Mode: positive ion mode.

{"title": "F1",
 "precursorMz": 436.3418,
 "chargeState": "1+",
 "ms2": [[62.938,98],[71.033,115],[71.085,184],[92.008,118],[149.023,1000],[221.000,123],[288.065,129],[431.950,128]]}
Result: The ion is C26H46NO4+. Class: Benzene and substituted derivatives. Observed at 3.2 min. Collision energy 30.
Assigned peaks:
  71.085 = C5H11+
  149.023 = C8H5O3+
Structure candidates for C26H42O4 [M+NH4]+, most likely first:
  Dinonyl phthalate, CCCCCCCCCOC(=O)c1ccccc1C(=O)OCCCCCCCCC, p=0.18
  Octyl decyl phthalate, CCCCCCCCCCOC(=O)c1ccccc1C(=O)OCCCCCCCC, p=0.05
  2-(6-ethylhexadecan-7-yloxycarbonyl)benzoic acid, CCCCCCCCCC(OC(=O)c1ccccc1C(=O)O)C(CC)CCCCC, p=0.05
  bis(2-ethylheptyl) benzene-1,2-dicarboxylate, CCCCCC(CC)COC(=O)c1ccccc1C(=O)OCC(CC)CCCCC, p=0.04
  2-(5-ethylhexadecan-6-yloxycarbonyl)benzoic acid, CCCCCCCCCCC(OC(=O)c1ccccc1C(=O)O)C(CC)CCCC, p=0.04
  none of these, p=0.64

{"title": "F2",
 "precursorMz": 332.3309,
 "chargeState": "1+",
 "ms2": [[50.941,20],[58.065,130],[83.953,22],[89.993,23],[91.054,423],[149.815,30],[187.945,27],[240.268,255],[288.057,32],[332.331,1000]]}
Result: Benzyl-dimethyl-tetradecylammonium, CCCCCCCCCCCCCC[N+](C)(C)Cc1ccccc1 or a close isomer (C23H42N, [M]+). Class: Benzene and substituted derivatives. Observed at 3.7 min. Collision energy 30.
Assigned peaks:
  58.065 = C3H8N+
  91.054 = C7H7+
  240.268 = C16H34N+ (loss of C7H8)
  332.331 = C23H42N+ (precursor)
Structure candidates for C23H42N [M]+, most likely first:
  Benzyl-dimethyl-tetradecylammonium, CCCCCCCCCCCCCC[N+](C)(C)Cc1ccccc1, p=0.95
  none of these, p=0.05

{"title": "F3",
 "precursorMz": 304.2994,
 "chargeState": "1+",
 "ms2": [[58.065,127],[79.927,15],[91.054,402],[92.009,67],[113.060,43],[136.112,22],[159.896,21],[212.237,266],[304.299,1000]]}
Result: Benzododecinium, CCCCCCCCCCCC[N+](C)(C)Cc1ccccc1 or a close isomer (C21H38N, [M]+). Class: Benzene and substituted derivatives. Observed at 2.9 min. Collision energy 30.
Assigned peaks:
  58.065 = C3H8N+
  91.054 = C7H7+
  136.112 = C9H14N+ (loss of C12H24)
  212.237 = C14H30N+ (loss of C7H8)
  304.299 = C21H38N+ (precursor)
Structure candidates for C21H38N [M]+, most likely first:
  Benzododecinium, CCCCCCCCCCCC[N+](C)(C)Cc1ccccc1, p=0.96
  none of these, p=0.04

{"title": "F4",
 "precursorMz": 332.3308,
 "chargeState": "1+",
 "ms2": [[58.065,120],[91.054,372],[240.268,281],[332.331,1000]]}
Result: The ion is C23H42N+. Class: Benzene and substituted derivatives. Observed at 4.0 min. Collision energy 30.
Assigned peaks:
  58.065 = C3H8N+
  91.054 = C7H7+
  240.268 = C16H34N+ (loss of C7H8)
  332.331 = C23H42N+ (precursor)

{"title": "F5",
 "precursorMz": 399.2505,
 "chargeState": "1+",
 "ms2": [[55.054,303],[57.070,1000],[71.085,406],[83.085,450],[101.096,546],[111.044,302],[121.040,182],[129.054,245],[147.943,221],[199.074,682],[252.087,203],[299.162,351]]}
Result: [M+H]+ of C18H39O7P: Tri(butoxyethyl)phosphate, CCCCOCCOP(=O)(OCCOCCCC)OCCOCCCC. Class: Organic phosphoric acids and derivatives. Observed at 3.9 min. Collision energy 30.
Assigned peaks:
  55.054 = C4H7+
  57.070 = C4H9+ (*CCCC)
  71.085 = C5H11+
  83.085 = C6H11+
  101.096 = C6H13O+ (*CCOCCCC)
  111.044 = C6H7O2+
  129.054 = C6H9O3+
  299.162 = C12H28O6P+ (*OP(=O)(OCCOCCCC)OCCOCCCC)
Structure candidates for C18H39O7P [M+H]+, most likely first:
  Tri(butoxyethyl)phosphate, CCCCOCCOP(=O)(OCCOCCCC)OCCOCCCC, p=0.95
  none of these, p=0.05

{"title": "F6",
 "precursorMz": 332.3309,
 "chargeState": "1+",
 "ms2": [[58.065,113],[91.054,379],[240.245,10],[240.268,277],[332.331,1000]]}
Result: The ion is C23H42N+. Class: Benzene and substituted derivatives. Observed at 4.3 min. Collision energy 30.
Assigned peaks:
  58.065 = C3H8N+
  91.054 = C7H7+
  240.268 = C16H34N+ (loss of C7H8)
  332.331 = C23H42N+ (precursor)

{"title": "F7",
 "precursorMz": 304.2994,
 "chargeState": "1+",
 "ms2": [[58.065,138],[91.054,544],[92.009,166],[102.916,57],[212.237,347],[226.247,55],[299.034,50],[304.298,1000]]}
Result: Benzododecinium, CCCCCCCCCCCC[N+](C)(C)Cc1ccccc1 or a close isomer (C21H38N, [M]+). Observed at 3.1 min. Collision energy 30.
Assigned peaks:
  58.065 = C3H8N+
  91.054 = C7H7+
  212.237 = C14H30N+ (loss of C7H8)
  304.298 = C21H38N+ (precursor)
Structure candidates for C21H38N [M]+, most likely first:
  Benzododecinium, CCCCCCCCCCCC[N+](C)(C)Cc1ccccc1, p=0.94
  none of these, p=0.06

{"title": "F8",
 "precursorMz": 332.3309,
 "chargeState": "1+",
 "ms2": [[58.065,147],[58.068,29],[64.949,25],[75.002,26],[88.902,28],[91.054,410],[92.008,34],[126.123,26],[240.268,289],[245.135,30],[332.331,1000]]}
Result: Benzyl-dimethyl-tetradecylammonium, CCCCCCCCCCCCCC[N+](C)(C)Cc1ccccc1 or a close isomer (C23H42N, [M]+). Class: Benzene and substituted derivatives. Observed at 4.5 min. Collision energy 30.
Assigned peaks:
  58.065 = C3H8N+
  91.054 = C7H7+
  240.268 = C16H34N+ (loss of C7H8)
  332.331 = C23H42N+ (precursor)
Structure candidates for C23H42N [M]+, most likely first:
  Benzyl-dimethyl-tetradecylammonium, CCCCCCCCCCCCCC[N+](C)(C)Cc1ccccc1, p=0.94
  none of these, p=0.06

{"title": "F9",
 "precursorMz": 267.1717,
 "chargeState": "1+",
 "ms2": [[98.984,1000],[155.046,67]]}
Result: [M+H]+ of C12H27O4P: Tributyl phosphate, CCCCOP(=O)(OCCCC)OCCCC. Class: Organic phosphoric acids and derivatives. Observed at 4.0 min. Collision energy 30.
Assigned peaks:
  98.984 = H4O4P+ (loss of C12H24)
  155.046 = C4H12O4P+ (loss of C8H16)
Structure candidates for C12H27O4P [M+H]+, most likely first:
  Tributyl phosphate, CCCCOP(=O)(OCCCC)OCCCC, p=0.91
  none of these, p=0.09

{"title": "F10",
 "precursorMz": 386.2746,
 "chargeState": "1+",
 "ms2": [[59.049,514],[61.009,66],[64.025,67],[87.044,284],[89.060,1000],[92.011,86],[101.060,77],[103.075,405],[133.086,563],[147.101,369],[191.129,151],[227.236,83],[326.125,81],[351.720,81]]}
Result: C17H40NO8+; most likely C17H36O8 as [M+NH4]+. No structure assigned. Observed at 2.6 min. Collision energy 30.
Assigned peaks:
  59.049 = C3H7O+
  87.044 = C4H7O2+
  89.060 = C4H9O2+
  101.060 = C5H9O2+
  103.075 = C5H11O2+
  133.086 = C6H13O3+
  147.101 = C7H15O3+
  191.129 = C12H17NO+•
  227.236 = C15H31O+ (loss of C2H9NO7)

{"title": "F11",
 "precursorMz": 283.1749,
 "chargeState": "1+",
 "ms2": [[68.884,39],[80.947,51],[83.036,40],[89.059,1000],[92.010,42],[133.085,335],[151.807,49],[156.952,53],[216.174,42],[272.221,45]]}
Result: [M+H]+ of C12H26O7: Hexaethylene glycol, OCCOCCOCCOCCOCCOCCO. Class: Organooxygen compounds. Observed at 2.6 min. Collision energy 30.
Assigned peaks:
  89.059 = C4H9O2+ (*CCOCCO)
  133.085 = C6H13O3+ (*CCOCCOCCO)
Structure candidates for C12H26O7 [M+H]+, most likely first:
  Hexaethylene glycol, OCCOCCOCCOCCOCCOCCO, p=0.94
  none of these, p=0.06

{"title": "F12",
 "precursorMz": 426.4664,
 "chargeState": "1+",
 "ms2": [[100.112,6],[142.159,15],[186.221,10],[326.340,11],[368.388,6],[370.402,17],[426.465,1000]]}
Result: Ion formula probably C28H60NO+. Observed at 3.0 min. Collision energy 30.
Assigned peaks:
  100.112 = C6H14N+
  142.159 = C9H20N+
  186.221 = C12H28N+
  326.340 = C21H44NO+ (loss of C7H16)
  368.388 = C24H50NO+ (loss of C4H10)
  370.402 = C24H52NO+ (loss of C4H8)
  426.465 = C28H60NO+ (precursor)
Structure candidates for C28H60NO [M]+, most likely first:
  triheptyl(7-hydroxyheptyl)azanium, CCCCCCC[N+](CCCCCCC)(CCCCCCC)CCCCCCCO, p=0.14
  none of these, p=0.86

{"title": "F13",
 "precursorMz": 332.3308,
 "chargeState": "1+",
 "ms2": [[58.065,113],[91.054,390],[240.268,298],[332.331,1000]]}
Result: The ion is C23H42N+. Class: Benzene and substituted derivatives. Observed at 4.2 min. Collision energy 30.
Assigned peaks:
  58.065 = C3H8N+
  91.054 = C7H7+
  240.268 = C16H34N+ (loss of C7H8)
  332.331 = C23H42N+ (precursor)

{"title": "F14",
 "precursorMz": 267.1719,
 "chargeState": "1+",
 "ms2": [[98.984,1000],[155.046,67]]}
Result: [M+H]+ of C12H27O4P: Tributyl phosphate, CCCCOP(=O)(OCCCC)OCCCC. Class: Organic phosphoric acids and derivatives. Observed at 3.8 min. Collision energy 30.
Assigned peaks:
  98.984 = H4O4P+ (loss of C12H24)
  155.046 = C4H12O4P+ (loss of C8H16)
Structure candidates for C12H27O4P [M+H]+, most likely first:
  Tributyl phosphate, CCCCOP(=O)(OCCCC)OCCCC, p=0.91
  none of these, p=0.09

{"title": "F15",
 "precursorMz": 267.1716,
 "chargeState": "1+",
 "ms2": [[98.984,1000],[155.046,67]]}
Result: [M+H]+ of C12H27O4P: Tributyl phosphate, CCCCOP(=O)(OCCCC)OCCCC. Class: Organic phosphoric acids and derivatives. Observed at 4.2 min. Collision energy 30.
Assigned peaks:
  98.984 = H4O4P+ (loss of C12H24)
  155.046 = C4H12O4P+ (loss of C8H16)
Structure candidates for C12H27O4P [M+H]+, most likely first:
  Tributyl phosphate, CCCCOP(=O)(OCCCC)OCCCC, p=0.91
  none of these, p=0.09

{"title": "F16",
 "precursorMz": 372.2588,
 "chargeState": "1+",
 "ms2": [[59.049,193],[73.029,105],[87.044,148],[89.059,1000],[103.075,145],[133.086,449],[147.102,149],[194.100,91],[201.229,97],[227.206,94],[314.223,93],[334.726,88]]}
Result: C16H38NO8+; most likely C16H34O8 as [M+NH4]+. No structure assigned. Class: Organooxygen compounds. Observed at 2.6 min. Collision energy 30.
Assigned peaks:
  59.049 = C3H7O+
  73.029 = C3H5O2+
  87.044 = C4H7O2+
  89.059 = C4H9O2+
  103.075 = C5H11O2+
  133.086 = C6H13O3+
  147.102 = C7H15O3+
Structure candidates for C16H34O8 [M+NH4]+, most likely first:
  COCCOCCOCCOCCOCCOCCOCCOC, p=0.08
  CC(O)COC(C)COCCOCCOCCOCCOCCO (in silico), p=0.06
  OCCCOCCOCCOCCOCCOCCOCCCO, p=0.04
  none of these, p=0.82

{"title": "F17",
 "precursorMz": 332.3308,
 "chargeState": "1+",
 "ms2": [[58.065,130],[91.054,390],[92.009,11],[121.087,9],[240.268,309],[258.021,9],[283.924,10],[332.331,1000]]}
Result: The ion is C23H42N+. Observed at 4.4 min. Collision energy 30.
Assigned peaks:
  58.065 = C3H8N+
  91.054 = C7H7+
  240.268 = C16H34N+ (loss of C7H8)
  332.331 = C23H42N+ (precursor)

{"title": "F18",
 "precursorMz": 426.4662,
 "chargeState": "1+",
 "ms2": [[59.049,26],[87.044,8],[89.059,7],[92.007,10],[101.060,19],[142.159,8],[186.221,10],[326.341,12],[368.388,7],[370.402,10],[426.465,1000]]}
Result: C28H60NO+; most likely C28H60NO as [M]+. No structure assigned. Observed at 2.8 min. Collision energy 30.
Assigned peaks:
  59.049 = C3H7O+
  142.159 = C9H20N+
  186.221 = C12H28N+
  326.341 = C21H44NO+ (loss of C7H16)
  368.388 = C24H50NO+ (loss of C4H10)
  426.465 = C28H60NO+ (precursor)
Structure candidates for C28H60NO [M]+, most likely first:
  CCCC[N+](CCCC)(CCCC)CCCCCCCCCCCCCCCCO (in silico), p=0.20
  none of these, p=0.80

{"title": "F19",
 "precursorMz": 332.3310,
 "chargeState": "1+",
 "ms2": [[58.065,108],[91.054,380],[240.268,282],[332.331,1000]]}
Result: The ion is C23H42N+. Observed at 3.8 min. Collision energy 30.
Assigned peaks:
  58.065 = C3H8N+
  91.054 = C7H7+
  240.268 = C16H34N+ (loss of C7H8)
  332.331 = C23H42N+ (precursor)

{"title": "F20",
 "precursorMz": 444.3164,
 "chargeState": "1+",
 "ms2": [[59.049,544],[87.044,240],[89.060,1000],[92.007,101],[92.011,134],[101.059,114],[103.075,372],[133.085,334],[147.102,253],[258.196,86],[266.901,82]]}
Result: C20H46NO9+; most likely C20H42O9 as [M+NH4]+. No structure assigned. Class: Organooxygen compounds. Observed at 2.6 min. Collision energy 30.
Assigned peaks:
  59.049 = C3H7O+
  87.044 = C4H7O2+
  89.060 = C4H9O2+
  101.059 = C5H9O2+
  103.075 = C5H11O2+
  133.085 = C6H13O3+
  147.102 = C7H15O3+

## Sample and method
Species: Mus musculus
Mass spectrometer: Thermo Q Exactive Orbitrap
Time: 96 h
Material: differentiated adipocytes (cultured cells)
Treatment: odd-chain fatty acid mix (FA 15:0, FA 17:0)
Genotype: wild type
Strain: 3T3-L1
Dose: 100 uM
Data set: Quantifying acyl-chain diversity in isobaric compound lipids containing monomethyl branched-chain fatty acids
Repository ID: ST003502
